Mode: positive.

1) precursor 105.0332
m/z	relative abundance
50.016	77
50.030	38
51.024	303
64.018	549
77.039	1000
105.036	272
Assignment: Composition C7H5O+; not identified further. Retention time: 1.0 min.
Peak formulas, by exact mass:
  m/z 77.039 C6H5+ (loss of CO)

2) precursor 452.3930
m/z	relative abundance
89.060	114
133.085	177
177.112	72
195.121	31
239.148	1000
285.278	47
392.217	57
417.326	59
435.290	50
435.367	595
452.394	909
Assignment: Ion C24H54NO6+, likely [M+NH4]+ of C24H50O6; structure open. Retention time: 2.7 min.
Chance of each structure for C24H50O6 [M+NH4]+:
  0.43 CCCCCCCCCCCCCCOCCOCCOCCOCCOCCO
  0.05 CCCCCCCCCCCCC(C)OCCOCCOCCOCCOCCO (in silico)
  0.52 not listed
Peak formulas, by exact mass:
  m/z 239.148 C10H23O6+
  m/z 435.367 C24H51O6+ (loss of NH3)
  m/z 452.394 C24H54NO6+ precursor

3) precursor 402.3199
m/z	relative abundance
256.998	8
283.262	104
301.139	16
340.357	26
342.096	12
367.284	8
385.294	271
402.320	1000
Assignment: Tentative composition C22H44NO5+. Retention time: 3.9 min.
Peak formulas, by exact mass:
  m/z 283.262 C18H35O2+ (loss of C4H9NO3)
  m/z 385.294 C22H41O5+ (loss of NH3)
  m/z 402.320 C22H44NO5+ precursor

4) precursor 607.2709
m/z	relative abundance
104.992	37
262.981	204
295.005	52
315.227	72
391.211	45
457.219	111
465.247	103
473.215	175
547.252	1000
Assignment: Composition C29H44NaO12+; not identified further. Retention time: 3.2 min.
Peak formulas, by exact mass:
  m/z 315.227 C19H32NaO2+
  m/z 391.211 C22H31O6+
  m/z 465.247 C25H37O8+ (loss of C4H7NaO4)

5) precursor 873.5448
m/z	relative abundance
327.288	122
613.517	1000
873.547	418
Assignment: [M+H]+ of PI 37:4, C46H81O13P. Retention time: 5.6 min.
Peak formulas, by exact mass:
  m/z 327.288 C20H39O3+
  m/z 613.517 C40H69O4+
  m/z 873.547 C46H82O13P+ precursor

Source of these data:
Method: QTOF positive mode
Run type: standard
Material: lipid standards
Study: Metabolomics Workbench ST000685 - GNPS - Lipidomics analysis for human liver cell lines
